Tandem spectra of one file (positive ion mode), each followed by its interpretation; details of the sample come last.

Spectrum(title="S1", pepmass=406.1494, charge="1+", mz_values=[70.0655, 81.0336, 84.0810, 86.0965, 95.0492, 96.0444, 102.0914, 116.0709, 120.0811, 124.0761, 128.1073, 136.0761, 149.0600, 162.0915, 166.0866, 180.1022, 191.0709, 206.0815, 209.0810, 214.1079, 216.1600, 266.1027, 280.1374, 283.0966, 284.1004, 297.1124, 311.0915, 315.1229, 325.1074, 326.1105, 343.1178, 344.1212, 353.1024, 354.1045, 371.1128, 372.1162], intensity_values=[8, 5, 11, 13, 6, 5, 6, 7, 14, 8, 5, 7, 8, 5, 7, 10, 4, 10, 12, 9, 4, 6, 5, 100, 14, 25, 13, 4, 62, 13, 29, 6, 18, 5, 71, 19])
C20H24NO8+; most likely C20H20O8 as [M+NH4]+. No structure assigned. Confidence 0.94. It comes off at 3.0 min.
Annotated peaks: 371.1128 = C20H19O7+ | 353.1024 = C20H17O6+ | 343.1178 = C19H19O6+ | 325.1074 = C19H17O5+ | 315.1229 = C18H19O5+ | 311.0915 = C18H15O5+ | 297.1124 = C18H17O4+ | 283.0966 = C17H15O4+ | 266.1027 = C13H16NO5+ | 214.1079 = C10H16NO4+ | 209.0810 = C11H13O4+ | 206.0815 = C11H12NO3+ | 191.0709 = C11H11O3+ | 180.1022 = C10H14NO2+ | 166.0866 = C9H12NO2+ | 162.0915 = C10H12NO+ | 149.0600 = C9H9O2+ | 95.0492 = C6H7O+ | 81.0336 = C5H5O+

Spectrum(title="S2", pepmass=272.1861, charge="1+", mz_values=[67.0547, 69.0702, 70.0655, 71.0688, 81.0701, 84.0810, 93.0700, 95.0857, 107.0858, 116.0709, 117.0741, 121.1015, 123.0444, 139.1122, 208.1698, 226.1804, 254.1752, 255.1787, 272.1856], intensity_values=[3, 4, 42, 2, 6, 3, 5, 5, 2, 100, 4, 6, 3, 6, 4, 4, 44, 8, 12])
C14H26NO4+; most likely C14H25NO4 as [M+H]+. No structure assigned. Class: Carboxylic acids and derivatives. Confidence 0.94. It comes off at 3.1 min.
Annotated peaks: 272.1856 = precursor | 254.1752 = C14H24NO3+ | 226.1804 = C13H24NO2+ | 208.1698 = C13H22NO+ | 139.1122 = C9H15O+ | 121.1015 = C9H13+ | 116.0709 = C5H10NO2+ | 95.0857 = C7H11+ | 93.0700 = C7H9+ | 81.0701 = C6H9+ | 70.0655 = C4H8N+

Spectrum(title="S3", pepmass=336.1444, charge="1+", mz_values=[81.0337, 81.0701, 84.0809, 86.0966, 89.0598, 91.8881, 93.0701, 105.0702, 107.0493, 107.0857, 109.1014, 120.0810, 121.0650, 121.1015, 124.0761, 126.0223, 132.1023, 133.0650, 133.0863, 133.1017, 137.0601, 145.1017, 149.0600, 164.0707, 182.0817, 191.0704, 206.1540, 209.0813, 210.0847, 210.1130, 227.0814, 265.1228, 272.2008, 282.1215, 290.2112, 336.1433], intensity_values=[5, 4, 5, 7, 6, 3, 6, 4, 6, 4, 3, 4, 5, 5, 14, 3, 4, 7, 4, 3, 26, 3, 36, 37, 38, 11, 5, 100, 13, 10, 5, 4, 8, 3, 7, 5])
Ion formula C17H22NO6+; adduct and structure open. Confidence 0.95. It comes off at 3.1 min.
Annotated peaks: 336.1433 = precursor | 210.1130 = C11H16NO3+ | 209.0813 = C11H13O4+ | 206.1540 = C13H20NO+ | 191.0704 = C11H11O3+ | 182.0817 = C9H12NO3+ | 164.0707 = C9H10NO2+ | 149.0600 = C9H9O2+ | 137.0601 = C8H9O2+ | 133.0650 = C9H9O+ | 124.0761 = C7H10NO+ | 121.1015 = C9H13+ | 121.0650 = C8H9O+ | 120.0810 = C8H10N+ | 107.0857 = C8H11+ | 107.0493 = C7H7O+ | 93.0701 = C7H9+ | 89.0598 = C4H9O2+ | 86.0966 = C5H12N+ | 84.0809 = C5H10N+ | 81.0337 = C5H5O+

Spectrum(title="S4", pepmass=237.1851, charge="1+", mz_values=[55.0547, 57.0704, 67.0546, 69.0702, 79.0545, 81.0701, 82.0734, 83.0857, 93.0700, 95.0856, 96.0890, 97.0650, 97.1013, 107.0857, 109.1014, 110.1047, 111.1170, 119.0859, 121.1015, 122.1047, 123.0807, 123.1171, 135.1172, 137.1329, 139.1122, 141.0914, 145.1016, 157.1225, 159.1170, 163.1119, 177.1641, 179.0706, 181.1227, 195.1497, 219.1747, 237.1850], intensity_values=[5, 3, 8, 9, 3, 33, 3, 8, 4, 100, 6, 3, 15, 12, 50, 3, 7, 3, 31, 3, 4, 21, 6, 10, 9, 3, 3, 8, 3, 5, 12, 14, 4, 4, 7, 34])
C15H25O2+; most likely C15H24O2 as [M+H]+. No structure assigned. Confidence 0.87. It comes off at 3.2 min.
Annotated peaks: 237.1850 = precursor | 219.1747 = C15H23O+ | 181.1227 = C11H17O2+ | 177.1641 = C13H21+ | 163.1119 = C11H15O+ | 157.1225 = C9H17O2+ | 139.1122 = C9H15O+ | 137.1329 = C10H17+ | 135.1172 = C10H15+ | 123.1171 = C9H15+ | 121.1015 = C9H13+ | 111.1170 = C8H15+ | 109.1014 = C8H13+ | 107.0857 = C8H11+ | 97.1013 = C7H13+ | 95.0856 = C7H11+ | 83.0857 = C6H11+ | 81.0701 = C6H9+ | 69.0702 = C5H9+ | 67.0546 = C5H7+ | 55.0547 = C4H7+

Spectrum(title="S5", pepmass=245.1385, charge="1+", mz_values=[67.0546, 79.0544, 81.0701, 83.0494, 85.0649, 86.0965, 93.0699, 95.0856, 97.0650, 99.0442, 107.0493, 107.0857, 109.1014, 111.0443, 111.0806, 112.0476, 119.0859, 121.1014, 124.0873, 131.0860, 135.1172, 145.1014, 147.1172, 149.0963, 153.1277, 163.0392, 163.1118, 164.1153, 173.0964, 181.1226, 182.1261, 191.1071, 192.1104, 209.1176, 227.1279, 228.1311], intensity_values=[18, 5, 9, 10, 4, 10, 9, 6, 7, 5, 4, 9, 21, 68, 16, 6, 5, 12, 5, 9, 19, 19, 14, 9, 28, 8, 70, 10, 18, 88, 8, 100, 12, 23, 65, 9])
Formula C12H20O5 ([M+H]+), rings plus double bonds: 3. No structure assigned. It comes off at 3.2 min.
Annotated peaks: 227.1279 = C12H19O4+ | 209.1176 = C12H17O3+ | 191.1071 = C12H15O2+ | 181.1226 = C11H17O2+ | 173.0964 = C12H13O+ | 163.1118 = C11H15O+ | 153.1277 = C10H17O+ | 149.0963 = C10H13O+ | 147.1172 = C11H15+ | 145.1014 = C11H13+ | 135.1172 = C10H15+ | 131.0860 = C10H11+ | 121.1014 = C9H13+ | 119.0859 = C9H11+ | 111.0806 = C7H11O+ | 111.0443 = C6H7O2+ | 109.1014 = C8H13+ | 107.0857 = C8H11+ | 107.0493 = C7H7O+ | 99.0442 = C5H7O2+ | 97.0650 = C6H9O+ | 95.0856 = C7H11+ | 93.0699 = C7H9+ | 85.0649 = C5H9O+ | 83.0494 = C5H7O+ | 81.0701 = C6H9+ | 79.0544 = C6H7+ | 67.0546 = C5H7+

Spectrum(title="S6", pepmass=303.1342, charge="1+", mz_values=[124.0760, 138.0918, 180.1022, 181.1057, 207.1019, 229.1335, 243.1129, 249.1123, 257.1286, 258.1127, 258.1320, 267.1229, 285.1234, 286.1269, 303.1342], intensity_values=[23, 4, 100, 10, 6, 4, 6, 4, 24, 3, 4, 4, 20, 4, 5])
Ion formula C16H19N2O4+; adduct and structure open. Confidence 0.99. It comes off at 3.3 min.
Annotated peaks: 303.1342 = precursor | 285.1234 = C16H17N2O3+ | 257.1286 = C15H17N2O2+ | 243.1129 = C14H15N2O2+ | 207.1019 = C12H15O3+ | 180.1022 = C10H14NO2+ | 124.0760 = C7H10NO+

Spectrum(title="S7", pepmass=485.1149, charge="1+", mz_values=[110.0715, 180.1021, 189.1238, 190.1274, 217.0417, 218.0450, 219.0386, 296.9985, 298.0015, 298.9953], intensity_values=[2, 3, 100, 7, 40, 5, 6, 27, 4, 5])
Unknown. It comes off at 3.3 min.

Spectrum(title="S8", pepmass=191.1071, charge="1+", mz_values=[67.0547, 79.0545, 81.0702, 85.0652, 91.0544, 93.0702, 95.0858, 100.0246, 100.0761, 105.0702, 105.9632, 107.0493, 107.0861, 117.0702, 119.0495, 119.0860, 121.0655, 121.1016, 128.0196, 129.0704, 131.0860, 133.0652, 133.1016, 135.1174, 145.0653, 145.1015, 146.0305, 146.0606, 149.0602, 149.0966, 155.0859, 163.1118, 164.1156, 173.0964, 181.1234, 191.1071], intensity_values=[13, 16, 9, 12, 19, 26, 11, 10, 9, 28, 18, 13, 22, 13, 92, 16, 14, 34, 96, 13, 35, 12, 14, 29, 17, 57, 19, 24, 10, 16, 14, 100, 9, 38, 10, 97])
Ion formula C12H15O2+; adduct and structure open. Confidence 0.98. It comes off at 3.3 min.
Annotated peaks: 191.1071 = precursor | 173.0964 = C12H13O+ | 163.1118 = C11H15O+ | 155.0859 = C12H11+ | 149.0966 = C10H13O+ | 149.0602 = C9H9O2+ | 145.1015 = C11H13+ | 145.0653 = C10H9O+ | 135.1174 = C10H15+ | 133.1016 = C10H13+ | 133.0652 = C9H9O+ | 131.0860 = C10H11+ | 129.0704 = C10H9+ | 121.1016 = C9H13+ | 121.0655 = C8H9O+ | 119.0860 = C9H11+ | 119.0495 = C8H7O+ | 117.0702 = C9H9+ | 107.0861 = C8H11+ | 107.0493 = C7H7O+ | 105.0702 = C8H9+ | 95.0858 = C7H11+ | 93.0702 = C7H9+ | 91.0544 = C7H7+ | 85.0652 = C5H9O+ | 81.0702 = C6H9+ | 79.0545 = C6H7+ | 67.0547 = C5H7+

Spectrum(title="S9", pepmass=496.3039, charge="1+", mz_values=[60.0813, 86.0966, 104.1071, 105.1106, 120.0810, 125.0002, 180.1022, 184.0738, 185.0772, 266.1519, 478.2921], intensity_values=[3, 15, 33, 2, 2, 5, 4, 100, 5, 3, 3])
Lipid PC 15:0 (C23H46NO8P, [M+H]+); chains and positions are not fixed. Confidence 0.94. It comes off at 3.3 min.
Annotated peaks: 184.0738 = C5H15NO4P+ | 125.0002 = C2H6O4P+ | 104.1071 = C5H14NO+ | 86.0966 = C5H12N+

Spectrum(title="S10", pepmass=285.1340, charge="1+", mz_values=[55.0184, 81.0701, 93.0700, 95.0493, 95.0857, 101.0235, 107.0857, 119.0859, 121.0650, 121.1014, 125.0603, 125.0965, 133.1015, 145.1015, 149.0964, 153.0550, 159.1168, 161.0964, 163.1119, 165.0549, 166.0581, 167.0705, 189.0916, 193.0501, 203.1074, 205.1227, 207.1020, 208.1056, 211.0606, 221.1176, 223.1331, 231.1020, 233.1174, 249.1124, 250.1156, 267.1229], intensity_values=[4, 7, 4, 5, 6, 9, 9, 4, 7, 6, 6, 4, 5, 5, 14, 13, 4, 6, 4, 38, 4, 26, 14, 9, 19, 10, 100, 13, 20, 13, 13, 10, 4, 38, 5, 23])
C14H21O6+; most likely C14H20O6 as [M+H]+. No structure assigned. Confidence 0.96. It comes off at 3.3 min.
Annotated peaks: 267.1229 = C14H19O5+ | 249.1124 = C14H17O4+ | 231.1020 = C14H15O3+ | 223.1331 = C13H19O3+ | 221.1176 = C13H17O3+ | 211.0606 = C10H11O5+ | 207.1020 = C12H15O3+ | 205.1227 = C13H17O2+ | 203.1074 = C13H15O2+ | 189.0916 = C12H13O2+ | 167.0705 = C9H11O3+ | 165.0549 = C9H9O3+ | 163.1119 = C11H15O+ | 161.0964 = C11H13O+ | 159.1168 = C12H15+ | 153.0550 = C8H9O3+ | 149.0964 = C10H13O+ | 145.1015 = C11H13+ | 133.1015 = C10H13+ | 125.0603 = C7H9O2+ | 121.1014 = C9H13+ | 121.0650 = C8H9O+ | 119.0859 = C9H11+ | 107.0857 = C8H11+ | 101.0235 = C4H5O3+ | 95.0857 = C7H11+ | 95.0493 = C6H7O+ | 81.0701 = C6H9+ | 55.0184 = C3H3O+
Structure candidates for C14H20O6 [M+H]+, most likely first: Cc1c(CCCC(C)O)oc(CCC(=O)O)c1C(=O)O, p=21% | not listed, p=79%

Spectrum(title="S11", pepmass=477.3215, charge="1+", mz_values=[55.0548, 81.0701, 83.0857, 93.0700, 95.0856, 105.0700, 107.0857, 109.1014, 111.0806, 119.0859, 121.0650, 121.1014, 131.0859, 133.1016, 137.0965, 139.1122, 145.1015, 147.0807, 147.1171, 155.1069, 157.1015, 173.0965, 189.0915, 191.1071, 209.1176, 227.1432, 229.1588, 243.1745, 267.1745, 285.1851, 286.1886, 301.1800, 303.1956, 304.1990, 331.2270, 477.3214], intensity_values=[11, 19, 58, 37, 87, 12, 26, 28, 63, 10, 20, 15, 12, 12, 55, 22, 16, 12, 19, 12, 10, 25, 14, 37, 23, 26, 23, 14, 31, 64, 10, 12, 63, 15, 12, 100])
Ion formula C28H45O6+; adduct and structure open. Class: Steroids and steroid derivatives. Confidence 0.98. It comes off at 3.3 min.
Annotated peaks: 477.3214 = precursor | 331.2270 = C21H31O3+ | 303.1956 = C19H27O3+ | 301.1800 = C19H25O3+ | 285.1851 = C19H25O2+ | 243.1745 = C17H23O+ | 229.1588 = C16H21O+ | 227.1432 = C16H19O+ | 209.1176 = C12H17O3+ | 191.1071 = C12H15O2+ | 189.0915 = C12H13O2+ | 173.0965 = C12H13O+ | 157.1015 = C12H13+ | 155.1069 = C9H15O2+ | 147.1171 = C11H15+ | 147.0807 = C10H11O+ | 145.1015 = C11H13+ | 139.1122 = C9H15O+ | 137.0965 = C9H13O+ | 133.1016 = C10H13+ | 131.0859 = C10H11+ | 121.1014 = C9H13+ | 121.0650 = C8H9O+ | 119.0859 = C9H11+ | 111.0806 = C7H11O+ | 109.1014 = C8H13+ | 107.0857 = C8H11+ | 105.0700 = C8H9+ | 95.0856 = C7H11+ | 93.0700 = C7H9+ | 83.0857 = C6H11+ | 81.0701 = C6H9+ | 55.0548 = C4H7+

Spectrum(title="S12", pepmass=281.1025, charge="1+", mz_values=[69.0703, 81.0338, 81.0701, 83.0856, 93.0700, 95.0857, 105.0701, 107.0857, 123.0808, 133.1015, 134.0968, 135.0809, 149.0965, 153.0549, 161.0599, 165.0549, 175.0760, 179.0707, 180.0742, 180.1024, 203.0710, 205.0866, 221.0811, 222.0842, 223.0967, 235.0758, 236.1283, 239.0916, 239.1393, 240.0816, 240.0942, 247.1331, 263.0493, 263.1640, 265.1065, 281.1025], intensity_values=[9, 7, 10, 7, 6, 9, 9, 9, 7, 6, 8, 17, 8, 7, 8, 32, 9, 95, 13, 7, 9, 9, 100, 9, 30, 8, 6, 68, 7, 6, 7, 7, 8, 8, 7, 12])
C14H17O6+; most likely C14H16O6 as [M+H]+. No structure assigned. Confidence 0.81. It comes off at 3.3 min.
Annotated peaks: 281.1025 = precursor | 239.0916 = C12H15O5+ | 223.0967 = C12H15O4+ | 221.0811 = C12H13O4+ | 205.0866 = C12H13O3+ | 203.0710 = C12H11O3+ | 179.0707 = C10H11O3+ | 175.0760 = C11H11O2+ | 165.0549 = C9H9O3+ | 161.0599 = C10H9O2+ | 153.0549 = C8H9O3+ | 149.0965 = C10H13O+ | 135.0809 = C9H11O+ | 133.1015 = C10H13+ | 123.0808 = C8H11O+ | 107.0857 = C8H11+ | 105.0701 = C8H9+ | 95.0857 = C7H11+ | 93.0700 = C7H9+ | 83.0856 = C6H11+ | 81.0701 = C6H9+ | 81.0338 = C5H5O+ | 69.0703 = C5H9+

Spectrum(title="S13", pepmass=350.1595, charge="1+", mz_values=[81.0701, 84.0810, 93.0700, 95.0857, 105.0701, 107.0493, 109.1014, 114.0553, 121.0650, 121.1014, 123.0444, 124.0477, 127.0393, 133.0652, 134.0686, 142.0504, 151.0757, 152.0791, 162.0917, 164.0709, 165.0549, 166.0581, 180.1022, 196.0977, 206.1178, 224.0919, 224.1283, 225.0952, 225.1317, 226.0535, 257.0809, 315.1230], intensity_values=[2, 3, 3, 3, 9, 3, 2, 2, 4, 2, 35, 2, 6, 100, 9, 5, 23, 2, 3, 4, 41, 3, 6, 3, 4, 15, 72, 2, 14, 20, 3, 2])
Ion formula C18H24NO6+; adduct and structure open. Confidence 0.98. It comes off at 3.3 min.
Annotated peaks: 224.1283 = C12H18NO3+ | 224.0919 = C11H14NO4+ | 180.1022 = C10H14NO2+ | 165.0549 = C9H9O3+ | 151.0757 = C9H11O2+ | 133.0652 = C9H9O+ | 127.0393 = C6H7O3+ | 123.0444 = C7H7O2+ | 105.0701 = C8H9+

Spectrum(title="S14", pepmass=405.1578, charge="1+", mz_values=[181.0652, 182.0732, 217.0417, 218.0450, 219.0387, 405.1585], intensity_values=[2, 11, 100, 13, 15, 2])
C21H26ClN2O4+; most likely C21H25ClN2O4 as [M+H]+. No structure assigned. Class: Benzene and substituted derivatives. Confidence 0.98. It comes off at 3.4 min.
Annotated peaks: 405.1585 = precursor | 217.0417 = C13H10ClO+ | 182.0732 = C10H13ClN+
Structure candidates for C21H25ClN2O4 [M+H]+, most likely first: O=C(O)COCCN1CCN(C(c2ccc(Cl)cc2)c2cccc(O)c2)CC1 (in silico), p=14% | O=C(O)COCCN1CCN(C(c2ccccc2)c2ccc(Cl)c(O)c2)CC1 (in silico), p=8% | not listed, p=78%

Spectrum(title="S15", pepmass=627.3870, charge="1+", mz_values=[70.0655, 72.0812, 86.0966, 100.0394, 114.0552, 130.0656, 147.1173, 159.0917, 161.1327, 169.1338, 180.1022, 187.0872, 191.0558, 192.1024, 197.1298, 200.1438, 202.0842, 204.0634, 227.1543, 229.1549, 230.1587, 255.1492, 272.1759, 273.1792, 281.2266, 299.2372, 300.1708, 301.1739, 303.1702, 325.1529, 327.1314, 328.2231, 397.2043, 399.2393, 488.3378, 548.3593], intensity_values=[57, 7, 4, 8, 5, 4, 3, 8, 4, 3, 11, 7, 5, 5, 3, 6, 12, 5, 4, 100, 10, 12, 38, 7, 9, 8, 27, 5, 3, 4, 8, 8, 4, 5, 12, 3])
C33H51N6O6+; most likely C33H50N6O6 as [M+H]+. No structure assigned. Class: Polypeptides. Confidence 0.96. It comes off at 3.5 min.
Annotated peaks: 399.2393 = C22H31N4O3+ | 328.2231 = C16H30N3O4+ | 327.1314 = C13H19N4O6+ | 300.1708 = C17H22N3O2+ | 299.2372 = C21H31O+ | 281.2266 = C21H29+ | 272.1759 = C16H22N3O+ | 255.1492 = C16H19N2O+ | 229.1549 = C11H21N2O3+ | 200.1438 = C14H18N+ | 192.1024 = C11H14NO2+ | 187.0872 = C11H11N2O+ | 180.1022 = C10H14NO2+ | 159.0917 = C10H11N2+ | 130.0656 = C9H8N+ | 114.0552 = C5H8NO2+ | 100.0394 = C4H6NO2+ | 86.0966 = C5H12N+ | 72.0812 = C4H10N+ | 70.0655 = C4H8N+

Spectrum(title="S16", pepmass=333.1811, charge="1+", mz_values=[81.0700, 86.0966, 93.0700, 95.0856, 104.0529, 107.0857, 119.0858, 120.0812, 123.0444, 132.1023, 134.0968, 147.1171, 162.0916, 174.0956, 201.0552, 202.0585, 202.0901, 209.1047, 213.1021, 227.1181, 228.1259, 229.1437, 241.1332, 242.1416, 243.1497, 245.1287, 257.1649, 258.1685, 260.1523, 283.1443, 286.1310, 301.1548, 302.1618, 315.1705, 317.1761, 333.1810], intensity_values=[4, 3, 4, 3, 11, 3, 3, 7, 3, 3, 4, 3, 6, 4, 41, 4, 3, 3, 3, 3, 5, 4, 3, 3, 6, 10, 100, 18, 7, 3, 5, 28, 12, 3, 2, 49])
C18H25N2O4+; most likely C18H24N2O4 as [M+H]+. No structure assigned. Confidence 0.93. It comes off at 3.5 min.
Annotated peaks: 333.1810 = precursor | 301.1548 = C17H21N2O3+ | 257.1649 = C16H21N2O+ | 245.1287 = C14H17N2O2+ | 243.1497 = C15H19N2O+ | 201.0552 = C12H9O3+ | 162.0916 = C10H12NO+ | 120.0812 = C8H10N+

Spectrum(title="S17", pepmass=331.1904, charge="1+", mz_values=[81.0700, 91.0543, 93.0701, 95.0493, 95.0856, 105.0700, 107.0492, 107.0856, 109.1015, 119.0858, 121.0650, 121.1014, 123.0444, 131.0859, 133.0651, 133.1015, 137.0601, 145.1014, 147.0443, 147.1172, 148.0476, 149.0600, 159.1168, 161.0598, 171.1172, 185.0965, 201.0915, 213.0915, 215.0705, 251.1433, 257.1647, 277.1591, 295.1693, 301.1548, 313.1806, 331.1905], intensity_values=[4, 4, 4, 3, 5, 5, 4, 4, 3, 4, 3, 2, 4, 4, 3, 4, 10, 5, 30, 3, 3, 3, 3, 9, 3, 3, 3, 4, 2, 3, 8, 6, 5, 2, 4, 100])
Ion formula C20H27O4+; adduct and structure open. Confidence 0.99. It comes off at 3.5 min.
Annotated peaks: 331.1905 = precursor | 313.1806 = C20H25O3+ | 295.1693 = C20H23O2+ | 277.1591 = C20H21O+ | 251.1433 = C18H19O+ | 215.0705 = C13H11O3+ | 213.0915 = C14H13O2+ | 201.0915 = C13H13O2+ | 185.0965 = C13H13O+ | 171.1172 = C13H15+ | 161.0598 = C10H9O2+ | 159.1168 = C12H15+ | 149.0600 = C9H9O2+ | 147.1172 = C11H15+ | 147.0443 = C9H7O2+ | 145.1014 = C11H13+ | 137.0601 = C8H9O2+ | 133.1015 = C10H13+ | 133.0651 = C9H9O+ | 131.0859 = C10H11+ | 123.0444 = C7H7O2+ | 121.1014 = C9H13+ | 121.0650 = C8H9O+ | 119.0858 = C9H11+ | 109.1015 = C8H13+ | 107.0856 = C8H11+ | 107.0492 = C7H7O+ | 105.0700 = C8H9+ | 95.0856 = C7H11+ | 95.0493 = C6H7O+ | 93.0701 = C7H9+ | 91.0543 = C7H7+ | 81.0700 = C6H9+

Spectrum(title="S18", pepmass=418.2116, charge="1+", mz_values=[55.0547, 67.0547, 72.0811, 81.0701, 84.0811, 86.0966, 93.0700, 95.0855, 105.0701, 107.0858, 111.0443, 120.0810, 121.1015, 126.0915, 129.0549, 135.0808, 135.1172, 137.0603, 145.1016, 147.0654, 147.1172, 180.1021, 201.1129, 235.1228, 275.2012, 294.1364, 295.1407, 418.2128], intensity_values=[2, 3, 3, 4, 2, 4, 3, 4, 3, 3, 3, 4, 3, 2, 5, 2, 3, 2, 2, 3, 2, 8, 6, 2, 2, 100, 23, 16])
Unassigned. It comes off at 3.5 min.

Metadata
Species: Homo sapiens
Mass spectrometer: Q Exactive
Preparation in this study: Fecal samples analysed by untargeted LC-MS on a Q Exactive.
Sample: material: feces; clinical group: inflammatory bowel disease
Project: IBD Stool Samples Metabolomics
MassIVE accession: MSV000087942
